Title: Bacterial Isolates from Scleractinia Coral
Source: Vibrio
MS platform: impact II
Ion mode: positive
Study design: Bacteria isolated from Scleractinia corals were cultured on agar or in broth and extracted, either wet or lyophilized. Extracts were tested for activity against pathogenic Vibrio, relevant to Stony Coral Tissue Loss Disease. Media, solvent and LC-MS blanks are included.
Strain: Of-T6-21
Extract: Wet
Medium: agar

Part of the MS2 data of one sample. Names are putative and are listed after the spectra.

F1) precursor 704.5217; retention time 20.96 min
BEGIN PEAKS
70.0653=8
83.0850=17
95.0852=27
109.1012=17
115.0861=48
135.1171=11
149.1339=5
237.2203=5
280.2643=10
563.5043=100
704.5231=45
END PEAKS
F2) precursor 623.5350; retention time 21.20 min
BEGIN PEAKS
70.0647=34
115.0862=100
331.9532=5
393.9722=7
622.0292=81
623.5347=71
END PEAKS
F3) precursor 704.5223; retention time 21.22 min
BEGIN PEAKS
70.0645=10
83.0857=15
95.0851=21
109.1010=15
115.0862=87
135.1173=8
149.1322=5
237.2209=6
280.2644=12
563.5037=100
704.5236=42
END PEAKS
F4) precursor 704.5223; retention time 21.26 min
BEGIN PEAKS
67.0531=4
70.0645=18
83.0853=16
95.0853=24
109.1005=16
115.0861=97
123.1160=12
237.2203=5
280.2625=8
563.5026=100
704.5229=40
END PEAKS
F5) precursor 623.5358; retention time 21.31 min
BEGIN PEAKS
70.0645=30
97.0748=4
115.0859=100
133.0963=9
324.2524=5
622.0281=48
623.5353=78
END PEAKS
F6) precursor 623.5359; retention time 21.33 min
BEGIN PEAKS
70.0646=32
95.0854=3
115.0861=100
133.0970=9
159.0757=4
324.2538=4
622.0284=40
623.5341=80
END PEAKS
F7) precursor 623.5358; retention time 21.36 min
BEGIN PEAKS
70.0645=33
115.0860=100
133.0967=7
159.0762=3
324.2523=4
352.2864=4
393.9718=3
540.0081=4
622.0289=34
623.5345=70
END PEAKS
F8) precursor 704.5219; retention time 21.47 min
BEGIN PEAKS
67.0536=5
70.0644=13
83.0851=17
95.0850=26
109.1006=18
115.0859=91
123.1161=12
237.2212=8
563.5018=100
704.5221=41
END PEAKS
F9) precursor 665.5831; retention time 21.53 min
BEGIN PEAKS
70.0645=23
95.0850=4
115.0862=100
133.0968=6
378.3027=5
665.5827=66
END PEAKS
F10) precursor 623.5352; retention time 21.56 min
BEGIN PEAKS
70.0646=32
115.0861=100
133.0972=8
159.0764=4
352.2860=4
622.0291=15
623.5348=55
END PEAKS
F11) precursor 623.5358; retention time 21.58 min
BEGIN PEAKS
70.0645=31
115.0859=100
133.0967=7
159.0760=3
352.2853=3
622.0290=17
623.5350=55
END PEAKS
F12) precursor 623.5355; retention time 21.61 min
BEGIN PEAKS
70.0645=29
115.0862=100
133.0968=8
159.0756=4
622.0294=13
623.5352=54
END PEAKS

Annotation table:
F1 (704.5217): phosphatidylethanolamine; PE 33:1; C38H74NO8P; [M+H]+.
Peak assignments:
70.0653 = C4H8N+
83.0850 = C6H11+
95.0852 = C7H11+
109.1012 = C8H13+
135.1171 = C10H15+
237.2203 = C16H29O+
563.5043 = C36H67O4+ loss of C2H8NO4P
704.5231 = C38H75NO8P+ precursor
F2 (623.5350): Likely formula C37H70N2O5 ([M+H]+, ion C37H71N2O5+). Likely class: Carboxylic acids and derivatives.
Structure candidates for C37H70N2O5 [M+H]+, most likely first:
CCCCCCC=CCCCCCCCC(=O)OC(CCCCCCCC)CCCCCCC(=O)NC(CCCN)C(=O)O 30%
CCCCCCC=CCCCCCCCC(=O)OC(CCCCCCC)CCCCCCCC(=O)NC(CCCN)C(=O)O (in silico) 7%
CCCCCCCCC=CCCCC(CCCCCCCC(=O)NC(CCCN)C(=O)O)OC(=O)CCCCCCCCC 5%
CCCCCC=CCCCCCCCC(=O)OC(CCCCCCCC)CCCCCCCC(=O)NC(CCCN)C(=O)O 3%
none of these 55%
Peak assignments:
70.0647 = C4H8N+
115.0862 = C5H11N2O+
623.5347 = C37H71N2O5+ precursor
F3 (704.5223): [M+H]+ of PE 33:1, C38H74NO8P (rule-based lipid annotation). Sum composition; the individual chains are not resolved.
Peak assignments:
70.0645 = C4H8N+
83.0857 = C6H11+
95.0851 = C7H11+
109.1010 = C8H13+
135.1173 = C10H15+
149.1322 = C11H17+
237.2209 = C16H29O+
563.5037 = C36H67O4+ loss of C2H8NO4P
704.5236 = C38H75NO8P+ precursor
F4 (704.5223): [M+H]+ of PE 33:1, C38H74NO8P (rule-based lipid annotation).
Peak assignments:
67.0531 = C5H7+
70.0645 = C4H8N+
83.0853 = C6H11+
95.0853 = C7H11+
109.1005 = C8H13+
123.1160 = C9H15+
237.2203 = C16H29O+
280.2625 = C18H34NO+
563.5026 = C36H67O4+ loss of C2H8NO4P
704.5229 = C38H75NO8P+ precursor
F5 (623.5358): Likely formula C37H70N2O5 ([M+H]+, ion C37H71N2O5+). Likely class: Carboxylic acids and derivatives.
Structure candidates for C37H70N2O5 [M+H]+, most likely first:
CCCCCCC=CCCCCCCCC(=O)OC(CCCCCCCCCCCCC)CC(=O)NC(CCCN)C(=O)O (in silico) 12%
CCCCCCC=CCCCCCCCC(=O)OC(CCCCCCCC)CCCCCCC(=O)NC(CCCN)C(=O)O 10%
CCCCCCC=CCCCCCCCC(=O)OC(CCCCCCC)CCCCCCCC(=O)NC(CCCN)C(=O)O (in silico) 3%
none of these 75%
Peak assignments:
70.0645 = C4H8N+
97.0748 = C5H9N2+
115.0859 = C5H11N2O+
133.0963 = C5H13N2O2+
324.2524 = C19H34NO3+
623.5353 = C37H71N2O5+ precursor
F6 (623.5359): Likely formula C37H70N2O5 ([M+H]+, ion C37H71N2O5+). Likely class: Carboxylic acids and derivatives.
Structure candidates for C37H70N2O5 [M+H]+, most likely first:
CCCCCCC=CCCCCCCCC(=O)OC(CCCCCCCCCCCCC)CC(=O)NC(CCCN)C(=O)O (in silico) 12%
CCCCCCC=CCCCCCCCC(=O)OC(CCCCCCCC)CCCCCCC(=O)NC(CCCN)C(=O)O 10%
CCCCCCC=CCCCCCCCC(=O)OC(CCCCCCC)CCCCCCCC(=O)NC(CCCN)C(=O)O (in silico) 3%
none of these 75%
Peak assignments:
70.0646 = C4H8N+
115.0861 = C5H11N2O+
133.0970 = C5H13N2O2+
159.0757 = C6H11N2O3+
623.5341 = C37H71N2O5+ precursor
F7 (623.5358): Likely formula C37H70N2O5 ([M+H]+, ion C37H71N2O5+). Likely class: Carboxylic acids and derivatives.
Structure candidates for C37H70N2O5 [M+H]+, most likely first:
CCCCCCC=CCCCCCCCC(=O)OC(CCCCCCCCCCCCC)CC(=O)NC(CCCN)C(=O)O (in silico) 12%
CCCCCCC=CCCCCCCCC(=O)OC(CCCCCCCC)CCCCCCC(=O)NC(CCCN)C(=O)O 10%
CCCCCCC=CCCCCCCCC(=O)OC(CCCCCCC)CCCCCCCC(=O)NC(CCCN)C(=O)O (in silico) 3%
none of these 75%
Peak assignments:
70.0645 = C4H8N+
115.0860 = C5H11N2O+
133.0967 = C5H13N2O2+
623.5345 = C37H71N2O5+ precursor
F8 (704.5219): [M+H]+ of PE 33:1, C38H74NO8P (rule-based lipid annotation).
Peak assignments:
67.0536 = C5H7+
70.0644 = C4H8N+
83.0851 = C6H11+
95.0850 = C7H11+
109.1006 = C8H13+
123.1161 = C9H15+
237.2212 = C16H29O+
563.5018 = C36H67O4+ loss of C2H8NO4P
704.5221 = C38H75NO8P+ precursor
F9 (665.5831): Composition C40H77N2O5+; not identified further. Likely class: Carboxylic acids and derivatives.
Peak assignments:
70.0645 = C4H8N+
115.0862 = C5H11N2O+
133.0968 = C5H13N2O2+
665.5827 = C40H77N2O5+ precursor
F10 (623.5352): Likely formula C37H70N2O5 ([M+H]+, ion C37H71N2O5+). Likely class: Carboxylic acids and derivatives. Confidence 0.97.
Structure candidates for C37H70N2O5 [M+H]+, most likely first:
CCCCCCC=CCCCCCCCC(=O)OC(CCCCCCCCCCCCC)CC(=O)NC(CCCN)C(=O)O (in silico) 12%
CCCCCCC=CCCCCCCCC(=O)OC(CCCCCCCC)CCCCCCC(=O)NC(CCCN)C(=O)O 10%
CCCCCCC=CCCCCCCCC(=O)OC(CCCCCCC)CCCCCCCC(=O)NC(CCCN)C(=O)O (in silico) 3%
none of these 75%
Peak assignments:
70.0646 = C4H8N+
115.0861 = C5H11N2O+
133.0972 = C5H13N2O2+
623.5348 = C37H71N2O5+ precursor
F11 (623.5358): Likely formula C37H70N2O5 ([M+H]+, ion C37H71N2O5+). Likely class: Carboxylic acids and derivatives. Confidence 0.96.
Structure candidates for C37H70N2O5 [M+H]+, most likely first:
CCCCCCC=CCCCCCCCC(=O)OC(CCCCCCCCCCCCC)CC(=O)NC(CCCN)C(=O)O (in silico) 12%
CCCCCCC=CCCCCCCCC(=O)OC(CCCCCCCC)CCCCCCC(=O)NC(CCCN)C(=O)O 10%
CCCCCCC=CCCCCCCCC(=O)OC(CCCCCCC)CCCCCCCC(=O)NC(CCCN)C(=O)O (in silico) 3%
none of these 75%
Peak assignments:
70.0645 = C4H8N+
115.0859 = C5H11N2O+
133.0967 = C5H13N2O2+
623.5350 = C37H71N2O5+ precursor
F12 (623.5355): Likely formula C37H70N2O5 ([M+H]+, ion C37H71N2O5+). Likely class: Carboxylic acids and derivatives.
Structure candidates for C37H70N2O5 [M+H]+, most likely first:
CCCCCCC=CCCCCCCCC(=O)OC(CCCCCCCCCCCCC)CC(=O)NC(CCCN)C(=O)O (in silico) 12%
CCCCCCC=CCCCCCCCC(=O)OC(CCCCCCCC)CCCCCCC(=O)NC(CCCN)C(=O)O 10%
CCCCCCC=CCCCCCCCC(=O)OC(CCCCCCC)CCCCCCCC(=O)NC(CCCN)C(=O)O (in silico) 3%
none of these 75%
Peak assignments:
70.0645 = C4H8N+
115.0862 = C5H11N2O+
133.0968 = C5H13N2O2+
159.0756 = C6H11N2O3+
623.5352 = C37H71N2O5+ precursor
